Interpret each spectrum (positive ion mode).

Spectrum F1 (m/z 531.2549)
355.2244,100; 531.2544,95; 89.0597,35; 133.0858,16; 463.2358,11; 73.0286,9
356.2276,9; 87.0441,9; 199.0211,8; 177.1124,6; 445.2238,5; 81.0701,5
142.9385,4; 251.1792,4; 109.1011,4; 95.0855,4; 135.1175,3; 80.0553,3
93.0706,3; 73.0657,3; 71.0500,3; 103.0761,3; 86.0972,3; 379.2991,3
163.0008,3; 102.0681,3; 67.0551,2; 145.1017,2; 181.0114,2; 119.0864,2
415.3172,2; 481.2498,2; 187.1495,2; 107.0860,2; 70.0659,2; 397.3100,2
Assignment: Likely formula C27H40O9 ([M+Na]+, ion C27H40NaO9+). Estimated probability 0.91. RT = 248 s.
Annotated peaks: m/z 531.2544 C27H40NaO9+ precursor; m/z 445.2238 C25H33O7+; m/z 355.2244 C21H32NaO3+; m/z 199.0211 C6H8NaO6+; m/z 177.1124 C8H17O4+; m/z 89.0597 C4H9O2+; m/z 87.0441 C4H7O2+; m/z 81.0701 C6H9+; m/z 73.0286 C3H5O2+
Possible structures for C27H40O9 [M+Na]+ (probability): 39% CC12CCC(O)CC1=CCC1C2CCC2(C)C(C(=O)COC3OC(C(=O)O)C(O)C(O)C3O)CCC12; 4% CC(=O)C1(O)CCC2C3CCC4CC(OC5OC(C(=O)O)C(O)C(O)C5O)=CCC4(C)C3CCC21C; 57% something else

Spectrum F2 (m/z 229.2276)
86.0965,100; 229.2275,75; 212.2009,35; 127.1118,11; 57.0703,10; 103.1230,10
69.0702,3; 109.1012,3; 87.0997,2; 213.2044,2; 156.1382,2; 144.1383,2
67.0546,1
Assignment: Level 2: C13H28N2O | [M+H]+ | CCCCCCCC(=O)NCCCCCN. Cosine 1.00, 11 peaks. RT = 221 s.
Annotated peaks: m/z 229.2275 C13H29N2O+ precursor; m/z 212.2009 C13H26NO+; m/z 156.1382 C9H18NO+; m/z 144.1383 C8H18NO+; m/z 127.1118 C8H15O+; m/z 109.1012 C8H13+; m/z 103.1230 C5H15N2+; m/z 86.0965 C5H12N+; m/z 69.0702 C5H9+; m/z 67.0546 C5H7+; m/z 57.0703 C4H9+

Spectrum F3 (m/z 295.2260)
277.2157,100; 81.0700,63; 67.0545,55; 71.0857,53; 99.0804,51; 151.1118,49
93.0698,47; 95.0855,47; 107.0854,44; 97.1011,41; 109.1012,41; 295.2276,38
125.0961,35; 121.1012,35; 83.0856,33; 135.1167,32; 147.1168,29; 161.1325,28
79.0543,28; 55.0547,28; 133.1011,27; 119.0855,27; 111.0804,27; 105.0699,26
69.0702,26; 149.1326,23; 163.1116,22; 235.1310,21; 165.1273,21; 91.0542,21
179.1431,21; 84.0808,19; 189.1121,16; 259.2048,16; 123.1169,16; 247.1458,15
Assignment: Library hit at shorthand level: FA 18:3;O | C18H30O3 | [M+H]+. Compound class: fatty acid. RT = 264 s.
Annotated peaks: m/z 295.2276 C18H31O3+ precursor; m/z 277.2157 C18H29O2+; m/z 179.1431 C12H19O+; m/z 165.1273 C11H17O+; m/z 163.1116 C11H15O+; m/z 161.1325 C12H17+; m/z 151.1118 C10H15O+; m/z 149.1326 C11H17+; m/z 147.1168 C11H15+; m/z 135.1167 C10H15+; m/z 125.0961 C8H13O+; m/z 123.1169 C9H15+; m/z 121.1012 C9H13+; m/z 119.0855 C9H11+; m/z 109.1012 C8H13+; m/z 107.0854 C8H11+; m/z 105.0699 C8H9+; m/z 99.0804 C6H11O+; m/z 97.1011 C7H13+; m/z 95.0855 C7H11+; m/z 93.0698 C7H9+; m/z 91.0542 C7H7+; m/z 83.0856 C6H11+; m/z 81.0700 C6H9+; m/z 79.0543 C6H7+; m/z 71.0857 C5H11+; m/z 69.0702 C5H9+; m/z 67.0545 C5H7+; m/z 55.0547 C4H7+

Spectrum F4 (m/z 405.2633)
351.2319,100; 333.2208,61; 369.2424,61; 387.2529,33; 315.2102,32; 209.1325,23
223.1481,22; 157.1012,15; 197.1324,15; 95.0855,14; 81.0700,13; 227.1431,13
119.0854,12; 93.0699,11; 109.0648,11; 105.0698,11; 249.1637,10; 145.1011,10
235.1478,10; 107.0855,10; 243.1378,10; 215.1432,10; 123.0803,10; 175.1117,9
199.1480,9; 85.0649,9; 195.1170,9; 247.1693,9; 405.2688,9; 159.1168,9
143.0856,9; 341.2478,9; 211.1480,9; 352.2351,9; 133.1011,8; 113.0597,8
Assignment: Likely formula C24H36O5 ([M+H]+, ion C24H37O5+). Class: Steroids and steroid derivatives. Estimated probability 0.83. RT = 228 s.
Annotated peaks: m/z 387.2529 C24H35O4+; m/z 369.2424 C24H33O3+; m/z 351.2319 C24H31O2+; m/z 341.2478 C23H33O2+; m/z 333.2208 C24H29O+; m/z 315.2102 C24H27+; m/z 247.1693 C16H23O2+; m/z 243.1378 C16H19O2+; m/z 227.1431 C16H19O+; m/z 215.1432 C15H19O+; m/z 211.1480 C16H19+; m/z 209.1325 C16H17+; m/z 199.1480 C15H19+; m/z 197.1324 C15H17+; m/z 195.1170 C15H15+; m/z 175.1117 C12H15O+; m/z 159.1168 C12H15+; m/z 157.1012 C12H13+; m/z 145.1011 C11H13+; m/z 143.0856 C11H11+; m/z 123.0803 C8H11O+; m/z 119.0854 C9H11+; m/z 113.0597 C6H9O2+; m/z 109.0648 C7H9O+; m/z 107.0855 C8H11+; m/z 105.0698 C8H9+; m/z 95.0855 C7H11+; m/z 93.0699 C7H9+; m/z 85.0649 C5H9O+; m/z 81.0700 C6H9+
Possible structures for C24H36O5 [M+H]+ (probability): 15% 12alpha-hydroxy-3,7-diketocholanic acid, CC(CCC(=O)O)C1CCC2C3C(=O)CC4CC(=O)CCC4(C)C3CC(O)C12C; 9% 3alpha,12alpha-Dihydroxy-6-oxo-5beta-chol-7-en-24-oic Acid, CC(CCC(=O)O)C1CCC2C3=CC(=O)C4CC(O)CCC4(C)C3CC(O)C21C; 4% 6,7-diketolithocholic acid, CC(CCC(=O)O)C1CCC2C3C(=O)C(=O)C4CC(O)CCC4(C)C3CCC12C; 4% 3alpha-Hydroxy-1,7-dioxo-5beta-cholan-24-oic Acid, CC(CCC(=O)O)C1CCC2C3C(=O)CC4CC(O)CC(=O)C4(C)C3CCC12C; 3% 2beta,3beta-Dihydroxy-6-oxo-5alpha-chol-7-en-24-oic acid, CC(CCC(=O)O)C1CCC2C3=CC(=O)C4CC(O)C(O)CC4(C)C3CCC21C; 65% something else

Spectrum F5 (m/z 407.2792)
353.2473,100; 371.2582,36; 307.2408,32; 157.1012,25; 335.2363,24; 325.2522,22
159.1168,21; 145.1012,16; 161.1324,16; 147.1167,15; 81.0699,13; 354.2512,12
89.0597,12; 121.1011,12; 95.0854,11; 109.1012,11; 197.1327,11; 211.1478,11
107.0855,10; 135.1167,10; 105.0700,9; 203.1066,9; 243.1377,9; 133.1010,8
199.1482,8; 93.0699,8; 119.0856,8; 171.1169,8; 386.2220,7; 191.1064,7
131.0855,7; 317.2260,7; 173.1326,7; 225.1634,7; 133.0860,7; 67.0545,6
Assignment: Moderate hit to 3-alpha-7-beta-12-keto, CC(CCC(=O)O)C1CCC2C3C(O)CC4CC(O)CCC4(C)C3CC(=O)C12C; C24H38O5 as [M+H]+. The formula is firmer than the structure. Compound class: Lipids and lipid-like molecules / Steroids and steroid derivatives. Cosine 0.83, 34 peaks. RT = 237 s.
Annotated peaks: m/z 371.2582 C24H35O3+; m/z 353.2473 C24H33O2+; m/z 335.2363 C24H31O+; m/z 325.2522 C23H33O+; m/z 317.2260 C24H29+; m/z 307.2408 C23H31+; m/z 211.1478 C16H19+; m/z 199.1482 C15H19+; m/z 197.1327 C15H17+; m/z 191.1064 C12H15O2+; m/z 173.1326 C13H17+; m/z 171.1169 C13H15+; m/z 161.1324 C12H17+; m/z 159.1168 C12H15+; m/z 157.1012 C12H13+; m/z 147.1167 C11H15+; m/z 145.1012 C11H13+; m/z 135.1167 C10H15+; m/z 131.0855 C10H11+; m/z 121.1011 C9H13+; m/z 119.0856 C9H11+; m/z 109.1012 C8H13+; m/z 107.0855 C8H11+; m/z 105.0700 C8H9+; m/z 95.0854 C7H11+; m/z 93.0699 C7H9+; m/z 81.0699 C6H9+

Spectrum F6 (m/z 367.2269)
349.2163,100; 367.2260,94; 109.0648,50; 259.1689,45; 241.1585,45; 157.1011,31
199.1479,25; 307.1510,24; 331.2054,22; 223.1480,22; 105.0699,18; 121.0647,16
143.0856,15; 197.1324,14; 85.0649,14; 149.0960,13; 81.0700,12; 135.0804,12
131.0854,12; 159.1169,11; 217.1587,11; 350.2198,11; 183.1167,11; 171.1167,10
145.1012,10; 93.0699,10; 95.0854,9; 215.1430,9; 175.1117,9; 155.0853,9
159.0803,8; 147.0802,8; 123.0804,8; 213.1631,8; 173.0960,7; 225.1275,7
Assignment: Ion formula C24H31O3+; adduct and structure open. Estimated probability 0.98. RT = 266 s.
Annotated peaks: m/z 367.2260 C24H31O3+ precursor; m/z 349.2163 C24H29O2+; m/z 331.2054 C24H27O+; m/z 259.1689 C17H23O2+; m/z 241.1585 C17H21O+; m/z 225.1275 C16H17O+; m/z 223.1480 C17H19+; m/z 217.1587 C15H21O+; m/z 215.1430 C15H19O+; m/z 213.1631 C16H21+; m/z 199.1479 C15H19+; m/z 197.1324 C15H17+; m/z 183.1167 C14H15+; m/z 175.1117 C12H15O+; m/z 173.0960 C12H13O+; m/z 171.1167 C13H15+; m/z 159.1169 C12H15+; m/z 159.0803 C11H11O+; m/z 157.1011 C12H13+; m/z 155.0853 C12H11+; m/z 149.0960 C10H13O+; m/z 147.0802 C10H11O+; m/z 145.1012 C11H13+; m/z 143.0856 C11H11+; m/z 135.0804 C9H11O+; m/z 131.0854 C10H11+; m/z 123.0804 C8H11O+; m/z 121.0647 C8H9O+; m/z 109.0648 C7H9O+; m/z 105.0699 C8H9+; m/z 95.0854 C7H11+; m/z 93.0699 C7H9+; m/z 85.0649 C5H9O+; m/z 81.0700 C6H9+

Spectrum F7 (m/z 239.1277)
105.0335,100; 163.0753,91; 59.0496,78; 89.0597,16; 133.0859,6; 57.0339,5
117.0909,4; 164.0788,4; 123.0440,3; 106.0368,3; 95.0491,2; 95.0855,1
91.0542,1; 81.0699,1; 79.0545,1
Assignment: Likely formula C13H18O4 ([M+H]+, ion C13H19O4+). Estimated probability 0.98. RT = 257 s.
Annotated peaks: m/z 163.0753 C10H11O2+; m/z 105.0335 C7H5O+; m/z 89.0597 C4H9O2+; m/z 59.0496 C3H7O+; m/z 57.0339 C3H5O+
Possible structures for C13H18O4 [M+H]+ (probability): 14% 2-[2-(2-methoxyethoxy)ethoxy]-1-phenylethanone, COCCOCCOCC(=O)c1ccccc1; 9% 1-(2-hydroxypropoxy)propan-2-yl benzoate, CC(O)COCC(C)OC(=O)c1ccccc1; 77% something else

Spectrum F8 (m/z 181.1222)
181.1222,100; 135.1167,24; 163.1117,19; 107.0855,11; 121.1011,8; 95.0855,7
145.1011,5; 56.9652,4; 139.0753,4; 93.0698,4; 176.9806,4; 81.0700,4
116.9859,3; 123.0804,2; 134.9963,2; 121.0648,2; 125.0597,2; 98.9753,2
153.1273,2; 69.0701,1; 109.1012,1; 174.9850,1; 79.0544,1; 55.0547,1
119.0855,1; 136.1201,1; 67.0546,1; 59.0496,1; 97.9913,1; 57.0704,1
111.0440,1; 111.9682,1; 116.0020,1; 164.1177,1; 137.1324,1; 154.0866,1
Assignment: [M+H]+ of Dihydroactinidiolide (C11H16O2); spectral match. CC1(C)CCCC2(C)OC(=O)C=C12. (Benzofurans). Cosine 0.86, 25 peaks. RT = 259 s.
Annotated peaks: m/z 181.1222 C11H17O2+ precursor; m/z 163.1117 C11H15O+; m/z 153.1273 C10H17O+; m/z 145.1011 C11H13+; m/z 139.0753 C8H11O2+; m/z 137.1324 C10H17+; m/z 135.1167 C10H15+; m/z 125.0597 C7H9O2+; m/z 123.0804 C8H11O+; m/z 121.1011 C9H13+; m/z 121.0648 C8H9O+; m/z 119.0855 C9H11+; m/z 111.0440 C6H7O2+; m/z 109.1012 C8H13+; m/z 107.0855 C8H11+; m/z 95.0855 C7H11+; m/z 93.0698 C7H9+; m/z 81.0700 C6H9+; m/z 79.0544 C6H7+; m/z 69.0701 C5H9+; m/z 67.0546 C5H7+; m/z 59.0496 C3H7O+; m/z 57.0704 C4H9+; m/z 55.0547 C4H7+

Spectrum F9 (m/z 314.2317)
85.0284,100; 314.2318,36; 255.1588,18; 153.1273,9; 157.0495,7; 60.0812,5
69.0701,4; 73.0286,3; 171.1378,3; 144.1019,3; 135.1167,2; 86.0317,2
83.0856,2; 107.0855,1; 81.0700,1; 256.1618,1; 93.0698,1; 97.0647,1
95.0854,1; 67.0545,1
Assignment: [M+H]+ of CAR 10:1, C17H31NO4 (rule-based lipid annotation). Double-bond position and branching are not determined. RT = 266 s.
Annotated peaks: m/z 314.2318 C17H32NO4+ precursor; m/z 255.1588 C14H23O4+; m/z 157.0495 C7H9O4+; m/z 153.1273 C10H17O+; m/z 85.0284 C4H5O2+; m/z 69.0701 C5H9+; m/z 60.0812 C3H10N+

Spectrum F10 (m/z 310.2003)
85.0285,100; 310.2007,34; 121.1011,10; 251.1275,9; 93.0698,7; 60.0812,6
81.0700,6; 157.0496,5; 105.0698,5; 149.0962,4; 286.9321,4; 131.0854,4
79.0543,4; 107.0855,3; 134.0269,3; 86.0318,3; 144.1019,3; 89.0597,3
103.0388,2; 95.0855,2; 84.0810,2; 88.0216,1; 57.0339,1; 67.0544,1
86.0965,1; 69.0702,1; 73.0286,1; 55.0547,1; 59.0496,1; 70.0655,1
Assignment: Level 3: CAR 10:3 | C17H27NO4 | [M+H]+. RT = 230 s.
Annotated peaks: m/z 310.2007 C17H28NO4+ precursor; m/z 251.1275 C14H19O4+; m/z 157.0496 C7H9O4+; m/z 149.0962 C10H13O+; m/z 131.0854 C10H11+; m/z 121.1011 C9H13+; m/z 105.0698 C8H9+; m/z 93.0698 C7H9+; m/z 85.0285 C4H5O2+; m/z 81.0700 C6H9+; m/z 60.0812 C3H10N+

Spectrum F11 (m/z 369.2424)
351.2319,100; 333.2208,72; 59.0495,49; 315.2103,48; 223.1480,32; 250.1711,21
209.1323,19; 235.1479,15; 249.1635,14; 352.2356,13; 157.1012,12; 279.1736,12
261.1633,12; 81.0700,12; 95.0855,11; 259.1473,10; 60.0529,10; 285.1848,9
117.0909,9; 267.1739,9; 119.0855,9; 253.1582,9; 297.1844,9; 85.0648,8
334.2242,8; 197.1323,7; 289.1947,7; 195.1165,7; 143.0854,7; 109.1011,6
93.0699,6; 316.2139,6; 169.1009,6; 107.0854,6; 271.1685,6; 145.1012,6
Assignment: Ion formula C24H33O3+; adduct and structure open. Class: Steroids and steroid derivatives. Estimated probability 1.00. RT = 228 s.
Annotated peaks: m/z 351.2319 C24H31O2+; m/z 333.2208 C24H29O+; m/z 315.2103 C24H27+; m/z 297.1844 C20H25O2+; m/z 289.1947 C22H25+; m/z 285.1848 C19H25O2+; m/z 279.1736 C20H23O+; m/z 271.1685 C18H23O2+; m/z 267.1739 C19H23O+; m/z 253.1582 C18H21O+; m/z 250.1711 C19H22+•; m/z 249.1635 C19H21+; m/z 235.1479 C18H19+; m/z 223.1480 C17H19+; m/z 209.1323 C16H17+; m/z 197.1323 C15H17+; m/z 195.1165 C15H15+; m/z 169.1009 C13H13+; m/z 157.1012 C12H13+; m/z 145.1012 C11H13+; m/z 143.0854 C11H11+; m/z 119.0855 C9H11+; m/z 117.0909 C6H13O2+; m/z 109.1011 C8H13+; m/z 107.0854 C8H11+; m/z 95.0855 C7H11+; m/z 93.0699 C7H9+; m/z 85.0648 C5H9O+; m/z 81.0700 C6H9+; m/z 59.0495 C3H7O+

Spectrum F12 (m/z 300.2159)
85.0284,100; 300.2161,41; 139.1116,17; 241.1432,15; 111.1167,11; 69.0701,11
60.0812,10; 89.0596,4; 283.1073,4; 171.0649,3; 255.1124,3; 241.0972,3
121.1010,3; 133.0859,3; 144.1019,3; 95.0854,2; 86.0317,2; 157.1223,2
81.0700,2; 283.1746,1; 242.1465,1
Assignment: CAR 9:1, C16H29NO4, [M+H]+; acylcarnitine by its class-specific fragments. RT = 233 s.
Annotated peaks: m/z 300.2161 C16H30NO4+ precursor; m/z 241.1432 C13H21O4+; m/z 139.1116 C9H15O+; m/z 111.1167 C8H15+; m/z 85.0284 C4H5O2+; m/z 69.0701 C5H9+; m/z 60.0812 C3H10N+

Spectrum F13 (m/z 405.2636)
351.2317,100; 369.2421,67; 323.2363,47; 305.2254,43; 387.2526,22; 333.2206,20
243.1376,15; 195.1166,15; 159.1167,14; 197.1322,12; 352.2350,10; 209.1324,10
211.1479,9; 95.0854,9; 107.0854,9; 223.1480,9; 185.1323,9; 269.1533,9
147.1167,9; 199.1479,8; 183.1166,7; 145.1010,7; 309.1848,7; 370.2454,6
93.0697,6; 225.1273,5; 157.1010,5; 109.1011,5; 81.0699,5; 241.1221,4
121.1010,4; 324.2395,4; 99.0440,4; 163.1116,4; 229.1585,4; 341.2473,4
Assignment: [M+H]+, C24H36O5, CC(CCC(=O)O)C1CCC2C3C(=O)CC4CC(O)CCC4(C)C3CC(=O)C12C, 3a-7,12-diketo-cholanic-acid [level 2] Stereochemistry is not determined. Class: Lipids and lipid-like molecules > Steroids and steroid derivatives. RT = 261 s.
Annotated peaks: m/z 387.2526 C24H35O4+; m/z 369.2421 C24H33O3+; m/z 351.2317 C24H31O2+; m/z 341.2473 C23H33O2+; m/z 323.2363 C23H31O+; m/z 309.1848 C21H25O2+; m/z 305.2254 C23H29+; m/z 243.1376 C16H19O2+; m/z 229.1585 C16H21O+; m/z 211.1479 C16H19+; m/z 209.1324 C16H17+; m/z 199.1479 C15H19+; m/z 197.1322 C15H17+; m/z 195.1166 C15H15+; m/z 185.1323 C14H17+; m/z 183.1166 C14H15+; m/z 163.1116 C11H15O+; m/z 159.1167 C12H15+; m/z 157.1010 C12H13+; m/z 147.1167 C11H15+; m/z 145.1010 C11H13+; m/z 121.1010 C9H13+; m/z 109.1011 C8H13+; m/z 107.0854 C8H11+; m/z 95.0854 C7H11+; m/z 93.0697 C7H9+

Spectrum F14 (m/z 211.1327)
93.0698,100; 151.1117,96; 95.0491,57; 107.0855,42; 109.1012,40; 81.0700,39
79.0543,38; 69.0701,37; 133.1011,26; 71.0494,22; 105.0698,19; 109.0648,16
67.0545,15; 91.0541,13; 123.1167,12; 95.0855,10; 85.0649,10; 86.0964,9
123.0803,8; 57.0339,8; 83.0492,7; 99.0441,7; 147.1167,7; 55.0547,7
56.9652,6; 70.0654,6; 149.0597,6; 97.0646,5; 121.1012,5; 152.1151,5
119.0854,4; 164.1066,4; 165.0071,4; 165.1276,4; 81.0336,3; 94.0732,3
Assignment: Likely formula C12H18O3 ([M+H]+, ion C12H19O3+). Estimated probability 0.92. RT = 261 s.
Annotated peaks: m/z 151.1117 C10H15O+; m/z 149.0597 C9H9O2+; m/z 147.1167 C11H15+; m/z 123.1167 C9H15+; m/z 123.0803 C8H11O+; m/z 121.1012 C9H13+; m/z 119.0854 C9H11+; m/z 109.1012 C8H13+; m/z 109.0648 C7H9O+; m/z 107.0855 C8H11+; m/z 105.0698 C8H9+; m/z 99.0441 C5H7O2+; m/z 97.0646 C6H9O+; m/z 95.0855 C7H11+; m/z 95.0491 C6H7O+; m/z 93.0698 C7H9+; m/z 91.0541 C7H7+; m/z 85.0649 C5H9O+; m/z 83.0492 C5H7O+; m/z 81.0700 C6H9+; m/z 79.0543 C6H7+; m/z 71.0494 C4H7O+; m/z 69.0701 C5H9+; m/z 67.0545 C5H7+; m/z 57.0339 C3H5O+; m/z 55.0547 C4H7+

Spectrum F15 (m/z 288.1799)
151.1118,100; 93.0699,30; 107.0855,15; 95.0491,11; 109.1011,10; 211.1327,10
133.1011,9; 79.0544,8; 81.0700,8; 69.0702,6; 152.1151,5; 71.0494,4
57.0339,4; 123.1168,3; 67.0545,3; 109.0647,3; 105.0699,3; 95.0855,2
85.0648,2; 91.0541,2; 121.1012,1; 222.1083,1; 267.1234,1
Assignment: Likely formula C14H22O5 ([M+NH4]+, ion C14H26NO5+). Estimated probability 0.95. RT = 262 s.
Annotated peaks: m/z 211.1327 C12H19O3+; m/z 151.1118 C10H15O+; m/z 109.1011 C8H13+; m/z 107.0855 C8H11+; m/z 95.0491 C6H7O+; m/z 93.0699 C7H9+; m/z 81.0700 C6H9+; m/z 79.0544 C6H7+; m/z 69.0702 C5H9+

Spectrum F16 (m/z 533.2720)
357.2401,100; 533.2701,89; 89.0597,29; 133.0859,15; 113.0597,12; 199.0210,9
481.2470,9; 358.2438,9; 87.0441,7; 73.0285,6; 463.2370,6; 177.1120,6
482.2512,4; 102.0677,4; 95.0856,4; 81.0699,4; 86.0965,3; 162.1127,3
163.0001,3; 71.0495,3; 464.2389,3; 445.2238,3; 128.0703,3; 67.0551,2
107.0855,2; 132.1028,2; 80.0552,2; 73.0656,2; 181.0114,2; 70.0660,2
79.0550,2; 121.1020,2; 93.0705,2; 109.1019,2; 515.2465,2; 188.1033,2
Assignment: Likely formula C27H42O9 ([M+Na]+, ion C27H42NaO9+). Estimated probability 0.94. RT = 260 s.
Annotated peaks: m/z 533.2701 C27H42NaO9+ precursor; m/z 357.2401 C21H34NaO3+; m/z 199.0210 C6H8NaO6+; m/z 177.1120 C8H17O4+; m/z 113.0597 C6H9O2+; m/z 89.0597 C4H9O2+; m/z 87.0441 C4H7O2+; m/z 73.0285 C3H5O2+

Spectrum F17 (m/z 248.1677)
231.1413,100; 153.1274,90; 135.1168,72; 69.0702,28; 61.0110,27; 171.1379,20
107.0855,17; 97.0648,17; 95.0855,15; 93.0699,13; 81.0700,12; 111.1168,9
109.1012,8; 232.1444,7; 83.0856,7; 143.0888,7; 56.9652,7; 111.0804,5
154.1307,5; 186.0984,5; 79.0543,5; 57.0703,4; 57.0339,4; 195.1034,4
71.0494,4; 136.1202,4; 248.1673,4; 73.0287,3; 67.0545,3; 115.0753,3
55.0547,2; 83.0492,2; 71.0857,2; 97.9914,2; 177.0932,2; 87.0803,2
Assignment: Ion formula C12H26NO2S+; adduct and structure open. Estimated probability 0.98. RT = 263 s.
Annotated peaks: m/z 248.1673 C12H26NO2S+ precursor; m/z 231.1413 C12H23O2S+; m/z 171.1379 C10H19O2+; m/z 153.1274 C10H17O+; m/z 143.0888 C8H15S+; m/z 135.1168 C10H15+; m/z 111.1168 C8H15+; m/z 111.0804 C7H11O+; m/z 109.1012 C8H13+; m/z 107.0855 C8H11+; m/z 97.0648 C6H9O+; m/z 95.0855 C7H11+; m/z 93.0699 C7H9+; m/z 83.0856 C6H11+; m/z 81.0700 C6H9+; m/z 79.0543 C6H7+; m/z 69.0702 C5H9+; m/z 61.0110 C2H5S+; m/z 57.0703 C4H9+

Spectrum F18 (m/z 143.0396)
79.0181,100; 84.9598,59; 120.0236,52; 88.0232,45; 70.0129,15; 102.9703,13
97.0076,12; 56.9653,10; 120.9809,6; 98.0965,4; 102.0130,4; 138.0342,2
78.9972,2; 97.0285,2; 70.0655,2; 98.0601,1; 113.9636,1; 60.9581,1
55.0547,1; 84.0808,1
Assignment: Unassigned. RT = 223 s

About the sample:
Source: Homo sapiens
Mass spectrometer: Q Exactive
Study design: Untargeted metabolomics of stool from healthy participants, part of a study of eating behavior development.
Method: C18 RP-UHPLC, Q Exactive, positive mode
Material: stool
Extract: ethanol-water (9:1)
Clinical group: healthy
Project: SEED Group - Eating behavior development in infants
Keywords: Metabolomics
Repository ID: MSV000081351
